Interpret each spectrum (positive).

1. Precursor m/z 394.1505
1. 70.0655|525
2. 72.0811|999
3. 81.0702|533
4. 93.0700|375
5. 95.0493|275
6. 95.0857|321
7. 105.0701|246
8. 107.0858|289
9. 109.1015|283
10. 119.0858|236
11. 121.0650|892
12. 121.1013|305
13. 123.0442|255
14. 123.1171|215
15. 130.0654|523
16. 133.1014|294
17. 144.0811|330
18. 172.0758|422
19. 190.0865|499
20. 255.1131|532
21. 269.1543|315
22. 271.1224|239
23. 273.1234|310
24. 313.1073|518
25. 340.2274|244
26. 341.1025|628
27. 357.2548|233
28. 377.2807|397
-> The ion is C19H24NO8+. tR 2.9 min.
Annotated peaks: m/z 81.0702 C6H9+; m/z 93.0700 C7H9+; m/z 95.0493 C6H7O+; m/z 95.0857 C7H11+; m/z 105.0701 C8H9+; m/z 107.0858 C8H11+; m/z 109.1015 C8H13+; m/z 119.0858 C9H11+; m/z 121.0650 C8H9O+; m/z 121.1013 C9H13+; m/z 123.0442 C7H7O2+; m/z 123.1171 C9H15+; m/z 133.1014 C10H13+; m/z 172.0758 C11H10NO+; m/z 190.0865 C11H12NO2+; m/z 269.1543 C18H21O2+; m/z 313.1073 C18H17O5+ loss of CH7NO3; m/z 341.1025 C19H17O6+ loss of 2 H2O + NH3

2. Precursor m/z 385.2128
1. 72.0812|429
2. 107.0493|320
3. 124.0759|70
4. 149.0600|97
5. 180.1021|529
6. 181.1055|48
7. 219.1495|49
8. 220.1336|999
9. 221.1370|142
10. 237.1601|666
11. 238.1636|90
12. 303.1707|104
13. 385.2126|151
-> The ion is C22H29N2O4+. tR 2.9 min.
Annotated peaks: m/z 72.0812 C4H10N+; m/z 107.0493 C7H7O+; m/z 124.0759 C7H10NO+; m/z 149.0600 C9H9O2+; m/z 180.1021 C10H14NO2+; m/z 219.1495 C13H19N2O+; m/z 220.1336 C13H18NO2+; m/z 237.1601 C13H21N2O2+; m/z 303.1707 C17H23N2O3+ loss of C5H6O; m/z 385.2126 C22H29N2O4+ (precursor)

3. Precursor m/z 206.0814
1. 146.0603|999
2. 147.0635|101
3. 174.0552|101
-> Likely formula C11H11NO3 ([M+H]+, ion C11H12NO3+). tR 2.9 min.
Annotated peaks: m/z 146.0603 C9H8NO+ loss of C2H4O2; m/z 174.0552 C10H8NO2+ loss of CH4O
Possible structures for C11H11NO3 [M+H]+ (probability): Methyl oxindole-3-acetate, COC(=O)CC1C(=O)Nc2ccccc21 (40%); something else (60%)

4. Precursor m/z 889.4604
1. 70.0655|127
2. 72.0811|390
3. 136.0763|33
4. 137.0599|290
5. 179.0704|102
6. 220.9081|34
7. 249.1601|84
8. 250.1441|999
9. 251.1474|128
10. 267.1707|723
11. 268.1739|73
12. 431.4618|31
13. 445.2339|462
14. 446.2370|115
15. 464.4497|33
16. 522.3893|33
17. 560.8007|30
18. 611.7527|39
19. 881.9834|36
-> The ion is C48H65N4O12+. Class: Phenols. tR 3.0 min.
Annotated peaks: m/z 70.0655 C4H8N+; m/z 72.0811 C4H10N+; m/z 137.0599 C8H9O2+; m/z 179.0704 C10H11O3+; m/z 249.1601 C14H21N2O2+; m/z 250.1441 C14H20NO3+; m/z 267.1707 C14H23N2O3+; m/z 445.2339 C24H33N2O6+
Possible structures for C24H32N2O6 [2M+H]+ (probability): JBIR-94, COc1cc(CCC(=O)NCCCCNC(=O)CCc2ccc(O)c(OC)c2)ccc1O (30%); something else (70%)

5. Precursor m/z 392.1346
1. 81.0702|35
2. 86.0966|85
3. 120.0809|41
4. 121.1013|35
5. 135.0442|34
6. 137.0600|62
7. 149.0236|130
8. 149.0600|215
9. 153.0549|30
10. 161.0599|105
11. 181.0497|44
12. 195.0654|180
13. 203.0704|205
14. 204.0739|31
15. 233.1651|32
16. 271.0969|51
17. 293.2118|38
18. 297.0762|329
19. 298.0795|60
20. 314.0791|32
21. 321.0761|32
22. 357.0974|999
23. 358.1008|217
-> Likely formula C19H18O8 ([M+NH4]+, ion C19H22NO8+). tR 3.0 min.
Annotated peaks: m/z 137.0600 C8H9O2+; m/z 149.0236 C8H5O3+; m/z 149.0600 C9H9O2+; m/z 161.0599 C10H9O2+; m/z 181.0497 C9H9O4+; m/z 195.0654 C10H11O4+; m/z 203.0704 C12H11O3+; m/z 271.0969 C16H15O4+; m/z 297.0762 C17H13O5+ loss of C2H9NO3; m/z 357.0974 C19H17O7+ loss of H2O + NH3

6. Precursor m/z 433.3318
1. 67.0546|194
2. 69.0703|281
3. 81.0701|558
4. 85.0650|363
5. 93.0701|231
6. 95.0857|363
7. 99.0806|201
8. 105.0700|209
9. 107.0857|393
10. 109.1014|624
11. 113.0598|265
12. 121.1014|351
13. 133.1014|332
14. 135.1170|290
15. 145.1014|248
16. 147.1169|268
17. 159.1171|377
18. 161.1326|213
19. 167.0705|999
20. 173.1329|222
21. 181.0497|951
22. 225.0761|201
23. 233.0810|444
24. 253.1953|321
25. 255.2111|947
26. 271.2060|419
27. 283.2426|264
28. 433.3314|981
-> Best ion formula, uncertain: C27H45O4+. tR 3.0 min.
Annotated peaks: m/z 67.0546 C5H7+; m/z 69.0703 C5H9+; m/z 81.0701 C6H9+; m/z 85.0650 C5H9O+; m/z 93.0701 C7H9+; m/z 95.0857 C7H11+; m/z 99.0806 C6H11O+; m/z 105.0700 C8H9+; m/z 107.0857 C8H11+; m/z 109.1014 C8H13+; m/z 113.0598 C6H9O2+; m/z 121.1014 C9H13+; m/z 133.1014 C10H13+; m/z 135.1170 C10H15+; m/z 145.1014 C11H13+; m/z 147.1169 C11H15+; m/z 159.1171 C12H15+; m/z 161.1326 C12H17+; m/z 167.0705 C9H11O3+; m/z 173.1329 C13H17+; m/z 181.0497 C9H9O4+; m/z 255.2111 C19H27+; m/z 271.2060 C19H27O+; m/z 283.2426 C21H31+; m/z 433.3314 C27H45O4+ (precursor)

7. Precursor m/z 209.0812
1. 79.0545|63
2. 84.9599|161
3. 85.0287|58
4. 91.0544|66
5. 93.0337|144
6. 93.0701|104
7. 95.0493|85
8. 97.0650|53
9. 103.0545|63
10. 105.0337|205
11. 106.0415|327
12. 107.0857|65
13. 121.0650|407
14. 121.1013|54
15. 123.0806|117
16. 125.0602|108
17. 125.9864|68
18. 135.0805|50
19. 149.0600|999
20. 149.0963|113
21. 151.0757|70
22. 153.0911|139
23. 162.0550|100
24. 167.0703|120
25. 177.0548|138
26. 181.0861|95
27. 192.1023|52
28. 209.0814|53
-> The ion is C11H13O4+. tR 3.0 min.
Annotated peaks: m/z 79.0545 C6H7+; m/z 85.0287 C4H5O2+; m/z 91.0544 C7H7+; m/z 93.0337 C6H5O+; m/z 93.0701 C7H9+; m/z 95.0493 C6H7O+; m/z 97.0650 C6H9O+; m/z 103.0545 C8H7+; m/z 105.0337 C7H5O+; m/z 106.0415 C7H6O+•; m/z 107.0857 C8H11+; m/z 121.0650 C8H9O+ loss of C3H4O3; m/z 121.1013 C9H13+ loss of C2O4; m/z 123.0806 C8H11O+ loss of C3H2O3; m/z 125.0602 C7H9O2+ loss of C4H4O2; m/z 135.0805 C9H11O+ loss of C2H2O3; m/z 149.0600 C9H9O2+ loss of C2H4O2; m/z 151.0757 C9H11O2+ loss of C2H2O2; m/z 153.0911 C9H13O2+ loss of C2O2; m/z 167.0703 C9H11O3+ loss of C2H2O; m/z 177.0548 C10H9O3+ loss of CH4O; m/z 181.0861 C10H13O3+ loss of CO; m/z 209.0814 C11H13O4+ (precursor)

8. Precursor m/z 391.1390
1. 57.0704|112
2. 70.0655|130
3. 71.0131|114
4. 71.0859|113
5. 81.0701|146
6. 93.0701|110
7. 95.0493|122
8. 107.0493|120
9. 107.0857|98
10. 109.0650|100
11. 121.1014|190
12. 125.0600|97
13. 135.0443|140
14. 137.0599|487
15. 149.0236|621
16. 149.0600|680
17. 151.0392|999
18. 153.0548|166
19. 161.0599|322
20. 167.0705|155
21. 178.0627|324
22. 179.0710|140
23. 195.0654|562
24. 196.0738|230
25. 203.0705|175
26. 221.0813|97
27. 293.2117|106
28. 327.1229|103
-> Level 4: C20H22O8 | [M+H]+. tR 3.1 min.
Annotated peaks: m/z 57.0704 C4H9+; m/z 71.0131 C3H3O2+; m/z 71.0859 C5H11+; m/z 81.0701 C6H9+; m/z 93.0701 C7H9+; m/z 95.0493 C6H7O+; m/z 107.0493 C7H7O+; m/z 107.0857 C8H11+; m/z 109.0650 C7H9O+; m/z 121.1014 C9H13+; m/z 125.0600 C7H9O2+; m/z 135.0443 C8H7O2+; m/z 137.0599 C8H9O2+; m/z 149.0236 C8H5O3+; m/z 149.0600 C9H9O2+; m/z 151.0392 C8H7O3+; m/z 153.0548 C8H9O3+; m/z 161.0599 C10H9O2+; m/z 167.0705 C9H11O3+; m/z 178.0627 C10H10O3+•; m/z 179.0710 C10H11O3+; m/z 195.0654 C10H11O4+; m/z 196.0738 C10H12O4+•; m/z 203.0705 C12H11O3+; m/z 221.0813 C12H13O4+; m/z 327.1229 C19H19O5+ loss of CH2O2 + H2O

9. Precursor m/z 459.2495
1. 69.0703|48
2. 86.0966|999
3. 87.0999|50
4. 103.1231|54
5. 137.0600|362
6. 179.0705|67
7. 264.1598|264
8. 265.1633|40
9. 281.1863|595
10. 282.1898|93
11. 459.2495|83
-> Likely formula C25H34N2O6 ([M+H]+, ion C25H35N2O6+). Class: Phenols. tR 3.1 min.
Annotated peaks: m/z 69.0703 C5H9+; m/z 86.0966 C5H12N+; m/z 103.1231 C5H15N2+; m/z 137.0600 C8H9O2+; m/z 179.0705 C10H11O3+; m/z 264.1598 C15H22NO3+; m/z 281.1863 C15H25N2O3+; m/z 459.2495 C25H35N2O6+ (precursor)
Possible structures for C25H34N2O6 [M+H]+ (probability): COc1cc(CCC(=O)NCCCCCNC(=O)CCc2ccc(O)c(OC)c2)ccc1O (in silico) (16%); COc1ccc(CCC(=O)NCCCCCNC(=O)CCc2ccc(OC)c(O)c2)cc1O (in silico) (4%); something else (80%)

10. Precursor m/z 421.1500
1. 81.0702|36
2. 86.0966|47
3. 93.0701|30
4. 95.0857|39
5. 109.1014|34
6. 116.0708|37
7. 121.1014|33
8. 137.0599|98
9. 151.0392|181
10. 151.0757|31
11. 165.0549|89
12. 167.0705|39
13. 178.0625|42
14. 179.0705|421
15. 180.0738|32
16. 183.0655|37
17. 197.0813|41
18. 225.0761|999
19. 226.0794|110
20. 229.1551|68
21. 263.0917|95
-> The ion is C21H25O9+. tR 3.1 min.
Annotated peaks: m/z 137.0599 C8H9O2+; m/z 151.0392 C8H7O3+; m/z 165.0549 C9H9O3+; m/z 179.0705 C10H11O3+; m/z 197.0813 C10H13O4+; m/z 225.0761 C11H13O5+; m/z 263.0917 C14H15O5+

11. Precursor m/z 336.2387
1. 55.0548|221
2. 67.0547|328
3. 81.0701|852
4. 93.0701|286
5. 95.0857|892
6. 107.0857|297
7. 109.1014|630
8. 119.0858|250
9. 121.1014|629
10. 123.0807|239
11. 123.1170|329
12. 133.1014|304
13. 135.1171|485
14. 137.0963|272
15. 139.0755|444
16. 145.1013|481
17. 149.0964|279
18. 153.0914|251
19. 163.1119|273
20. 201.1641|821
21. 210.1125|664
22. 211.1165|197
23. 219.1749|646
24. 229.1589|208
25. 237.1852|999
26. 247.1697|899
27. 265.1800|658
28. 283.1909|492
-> Likely formula C16H30O6 ([M+NH4]+, ion C16H34NO6+). Class: Fatty Acyls. tR 3.2 min.
Annotated peaks: m/z 55.0548 C4H7+; m/z 67.0547 C5H7+; m/z 81.0701 C6H9+; m/z 93.0701 C7H9+; m/z 95.0857 C7H11+; m/z 107.0857 C8H11+; m/z 109.1014 C8H13+; m/z 119.0858 C9H11+; m/z 121.1014 C9H13+; m/z 123.0807 C8H11O+; m/z 123.1170 C9H15+; m/z 133.1014 C10H13+; m/z 135.1171 C10H15+; m/z 137.0963 C9H13O+; m/z 139.0755 C8H11O2+; m/z 145.1013 C11H13+; m/z 149.0964 C10H13O+; m/z 153.0914 C9H13O2+; m/z 163.1119 C11H15O+; m/z 201.1641 C15H21+; m/z 219.1749 C15H23O+; m/z 237.1852 C15H25O2+ loss of CH9NO4; m/z 247.1697 C16H23O2+ loss of H11NO4; m/z 265.1800 C16H25O3+ loss of H9NO3; m/z 283.1909 C16H27O4+ loss of 2 H2O + NH3
Possible structures for C16H30O6 [M+NH4]+ (probability): 7,8-dihydroxyhexadecanedioic acid, O=C(O)CCCCCCCC(O)C(O)CCCCCC(=O)O (14%); something else (86%)

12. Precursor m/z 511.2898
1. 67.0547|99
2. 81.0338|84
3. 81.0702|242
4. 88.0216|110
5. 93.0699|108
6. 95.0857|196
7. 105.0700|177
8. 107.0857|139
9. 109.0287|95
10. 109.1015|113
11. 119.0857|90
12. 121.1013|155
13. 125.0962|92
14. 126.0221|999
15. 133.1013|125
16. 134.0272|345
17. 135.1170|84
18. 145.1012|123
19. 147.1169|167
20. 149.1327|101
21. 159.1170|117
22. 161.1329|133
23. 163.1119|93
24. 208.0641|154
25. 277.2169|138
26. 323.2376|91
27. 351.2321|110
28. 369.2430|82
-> Likely formula C26H40N4O5 ([M+Na]+, ion C26H40N4NaO5+). Class: Polypeptides. This ion alone may not settle the call. tR 3.3 min.
Annotated peaks: m/z 67.0547 C5H7+; m/z 81.0338 C5H5O+; m/z 81.0702 C6H9+; m/z 93.0699 C7H9+; m/z 95.0857 C7H11+; m/z 105.0700 C8H9+; m/z 107.0857 C8H11+; m/z 109.0287 C6H5O2+; m/z 109.1015 C8H13+; m/z 119.0857 C9H11+; m/z 121.1013 C9H13+; m/z 125.0962 C8H13O+; m/z 133.1013 C10H13+; m/z 135.1170 C10H15+; m/z 145.1012 C11H13+; m/z 147.1169 C11H15+; m/z 149.1327 C11H17+; m/z 159.1170 C12H15+; m/z 161.1329 C12H17+; m/z 163.1119 C11H15O+; m/z 208.0641 C13H8N2O+•; m/z 277.2169 C18H29O2+; m/z 323.2376 C23H31O+; m/z 351.2321 C24H31O2+; m/z 369.2430 C24H33O3+

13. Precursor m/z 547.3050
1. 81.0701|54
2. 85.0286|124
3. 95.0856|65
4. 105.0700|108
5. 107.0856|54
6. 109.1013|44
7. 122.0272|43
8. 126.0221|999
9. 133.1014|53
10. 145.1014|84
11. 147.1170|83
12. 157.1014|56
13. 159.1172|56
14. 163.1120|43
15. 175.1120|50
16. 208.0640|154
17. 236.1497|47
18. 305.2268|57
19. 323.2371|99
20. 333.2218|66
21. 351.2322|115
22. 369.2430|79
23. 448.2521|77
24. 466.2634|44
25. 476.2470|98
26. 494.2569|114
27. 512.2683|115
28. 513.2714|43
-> Level 3: related to the [M+NH4]+ ion of taurohyocholic acid, CC(CCC(=O)NCCS(=O)(=O)O)C1CCC2C3C(O)C(O)C4CC(O)CCC4(C)C3CCC12C, with +O -H2 (+13.9793 Da). That gives C26H43NO8S ([M+NH4]+). The scaffold is a hypothesis. tR 3.3 min.
Annotated peaks: m/z 81.0701 C6H9+; m/z 95.0856 C7H11+; m/z 105.0700 C8H9+; m/z 107.0856 C8H11+; m/z 109.1013 C8H13+; m/z 126.0221 C2H8NO3S+; m/z 133.1014 C10H13+; m/z 145.1014 C11H13+; m/z 147.1170 C11H15+; m/z 157.1014 C12H13+; m/z 159.1172 C12H15+; m/z 163.1120 C11H15O+; m/z 175.1120 C12H15O+; m/z 208.0640 C7H14NO4S+

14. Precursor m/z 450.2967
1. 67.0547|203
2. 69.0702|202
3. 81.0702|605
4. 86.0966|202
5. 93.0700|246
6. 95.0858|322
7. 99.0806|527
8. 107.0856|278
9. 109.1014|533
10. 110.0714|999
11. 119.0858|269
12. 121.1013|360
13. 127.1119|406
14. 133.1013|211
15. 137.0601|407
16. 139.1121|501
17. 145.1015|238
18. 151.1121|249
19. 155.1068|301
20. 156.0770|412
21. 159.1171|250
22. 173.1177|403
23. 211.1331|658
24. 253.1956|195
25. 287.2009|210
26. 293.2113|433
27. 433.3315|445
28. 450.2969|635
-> Best ion formula, uncertain: C24H40N3O5+. This ion alone may not settle the call. tR 3.3 min.
Annotated peaks: m/z 67.0547 C5H7+; m/z 69.0702 C5H9+; m/z 81.0702 C6H9+; m/z 86.0966 C5H12N+; m/z 93.0700 C7H9+; m/z 95.0858 C7H11+; m/z 99.0806 C6H11O+; m/z 107.0856 C8H11+; m/z 109.1014 C8H13+; m/z 110.0714 C5H8N3+; m/z 119.0858 C9H11+; m/z 121.1013 C9H13+; m/z 127.1119 C8H15O+; m/z 133.1013 C10H13+; m/z 137.0601 C8H9O2+; m/z 139.1121 C9H15O+; m/z 145.1015 C11H13+; m/z 151.1121 C10H15O+; m/z 155.1068 C9H15O2+; m/z 156.0770 C6H10N3O2+; m/z 159.1171 C12H15+; m/z 173.1177 C9H17O3+; m/z 211.1331 C12H19O3+; m/z 253.1956 C19H25+; m/z 287.2009 C19H27O2+; m/z 293.2113 C18H29O3+; m/z 450.2969 C24H40N3O5+ (precursor)

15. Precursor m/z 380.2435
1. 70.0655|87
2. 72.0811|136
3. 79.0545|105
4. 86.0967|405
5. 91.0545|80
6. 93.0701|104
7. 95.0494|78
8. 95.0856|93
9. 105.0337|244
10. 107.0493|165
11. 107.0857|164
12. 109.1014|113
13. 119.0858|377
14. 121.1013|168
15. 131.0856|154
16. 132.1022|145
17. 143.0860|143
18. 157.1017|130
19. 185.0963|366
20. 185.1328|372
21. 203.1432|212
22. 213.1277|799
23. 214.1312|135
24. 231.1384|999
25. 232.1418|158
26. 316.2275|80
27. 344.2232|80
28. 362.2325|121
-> The ion is C21H34NO5+. tR 3.4 min.
Annotated peaks: m/z 70.0655 C4H8N+; m/z 72.0811 C4H10N+; m/z 79.0545 C6H7+; m/z 86.0967 C5H12N+; m/z 91.0545 C7H7+; m/z 93.0701 C7H9+; m/z 95.0494 C6H7O+; m/z 95.0856 C7H11+; m/z 105.0337 C7H5O+; m/z 107.0493 C7H7O+; m/z 107.0857 C8H11+; m/z 109.1014 C8H13+; m/z 119.0858 C9H11+; m/z 121.1013 C9H13+; m/z 131.0856 C10H11+; m/z 132.1022 C6H14NO2+; m/z 143.0860 C11H11+; m/z 157.1017 C12H13+; m/z 185.0963 C13H13O+; m/z 185.1328 C14H17+; m/z 203.1432 C14H19O+; m/z 231.1384 C15H19O2+; m/z 316.2275 C20H30NO2+ loss of CH2O2 + H2O; m/z 344.2232 C21H30NO3+ loss of 2 H2O; m/z 362.2325 C21H32NO4+ loss of H2O

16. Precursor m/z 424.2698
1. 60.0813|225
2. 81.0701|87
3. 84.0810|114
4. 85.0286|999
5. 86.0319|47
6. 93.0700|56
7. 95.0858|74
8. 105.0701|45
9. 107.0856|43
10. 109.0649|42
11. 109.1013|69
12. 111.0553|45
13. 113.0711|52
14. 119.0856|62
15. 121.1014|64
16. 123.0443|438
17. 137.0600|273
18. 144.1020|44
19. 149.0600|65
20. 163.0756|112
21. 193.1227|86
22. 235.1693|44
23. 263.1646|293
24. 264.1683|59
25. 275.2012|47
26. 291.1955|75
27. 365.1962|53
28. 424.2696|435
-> Lipid: CAR 16:4;O2 (C23H37NO6, [M+H]+). tR 3.4 min.
Annotated peaks: m/z 60.0813 C3H10N+; m/z 81.0701 C6H9+; m/z 84.0810 C5H10N+; m/z 85.0286 C4H5O2+; m/z 93.0700 C7H9+; m/z 95.0858 C7H11+; m/z 105.0701 C8H9+; m/z 107.0856 C8H11+; m/z 109.0649 C7H9O+; m/z 109.1013 C8H13+; m/z 119.0856 C9H11+; m/z 121.1014 C9H13+; m/z 123.0443 C7H7O2+; m/z 137.0600 C8H9O2+; m/z 144.1020 C7H14NO2+; m/z 149.0600 C9H9O2+; m/z 163.0756 C10H11O2+; m/z 193.1227 C12H17O2+; m/z 235.1693 C15H23O2+; m/z 263.1646 C16H23O3+; m/z 275.2012 C18H27O2+; m/z 291.1955 C18H27O3+; m/z 365.1962 C20H29O6+ loss of C3H9N; m/z 424.2696 C23H38NO6+ (precursor)

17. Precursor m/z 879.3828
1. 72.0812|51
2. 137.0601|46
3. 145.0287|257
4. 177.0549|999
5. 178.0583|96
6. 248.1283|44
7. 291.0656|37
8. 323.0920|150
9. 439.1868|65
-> No annotation. tR 3.5 min.

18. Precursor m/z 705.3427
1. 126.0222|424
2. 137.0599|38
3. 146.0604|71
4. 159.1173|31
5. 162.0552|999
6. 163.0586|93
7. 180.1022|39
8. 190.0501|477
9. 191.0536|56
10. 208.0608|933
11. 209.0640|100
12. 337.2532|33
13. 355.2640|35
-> No confident match or formula. tR 3.6 min.

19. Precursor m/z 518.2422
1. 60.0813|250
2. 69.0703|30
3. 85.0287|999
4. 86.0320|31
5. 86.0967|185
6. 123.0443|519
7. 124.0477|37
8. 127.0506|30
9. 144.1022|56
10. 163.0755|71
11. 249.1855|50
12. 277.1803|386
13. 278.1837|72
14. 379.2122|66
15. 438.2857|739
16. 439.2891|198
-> Likely formula C24H39NO9S ([M+H]+, ion C24H40NO9S+). Class: Fatty Acyls. tR 3.6 min.
Annotated peaks: m/z 60.0813 C3H10N+; m/z 85.0287 C4H5O2+; m/z 86.0967 C5H12N+; m/z 123.0443 C7H7O2+; m/z 144.1022 C7H14NO2+; m/z 163.0755 C10H11O2+; m/z 249.1855 C16H25O2+; m/z 277.1803 C17H25O3+; m/z 379.2122 C21H31O6+; m/z 438.2857 C24H40NO6+ loss of SO3
Possible structures for C24H39NO9S [M+H]+ (probability): C[N+](C)(C)CC(CC(=O)[O-])OC(=O)CCCCCCCCCCc1cc(O)cc(OS(=O)(=O)O)c1 (in silico) (16%); something else (84%)

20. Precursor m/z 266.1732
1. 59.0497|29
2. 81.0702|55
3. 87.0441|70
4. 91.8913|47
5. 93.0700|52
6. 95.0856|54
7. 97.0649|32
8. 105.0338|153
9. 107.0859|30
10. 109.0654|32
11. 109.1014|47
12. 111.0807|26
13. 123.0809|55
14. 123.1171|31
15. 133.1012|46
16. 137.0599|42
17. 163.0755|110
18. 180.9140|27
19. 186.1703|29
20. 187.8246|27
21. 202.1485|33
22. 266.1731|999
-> The ion is C13H25NNaO3+. This ion alone may not settle the call. tR 3.7 min.
Annotated peaks: m/z 59.0497 C3H7O+; m/z 81.0702 C6H9+; m/z 87.0441 C4H7O2+; m/z 93.0700 C7H9+; m/z 95.0856 C7H11+; m/z 97.0649 C6H9O+; m/z 105.0338 C7H5O+; m/z 107.0859 C8H11+; m/z 109.0654 C7H9O+; m/z 109.1014 C8H13+; m/z 111.0807 C7H11O+; m/z 123.0809 C8H11O+; m/z 123.1171 C9H15+; m/z 133.1012 C10H13+; m/z 137.0599 C8H9O2+; m/z 266.1731 C13H25NNaO3+ (precursor)

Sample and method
Sample origin: Mus musculus
Acquired on: Q Exactive
Preparation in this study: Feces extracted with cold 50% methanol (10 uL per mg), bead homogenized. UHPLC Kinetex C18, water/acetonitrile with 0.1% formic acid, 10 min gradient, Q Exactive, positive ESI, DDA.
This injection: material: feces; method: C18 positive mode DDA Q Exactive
Title: Maternal Infant Mouse Antibiotics
Repository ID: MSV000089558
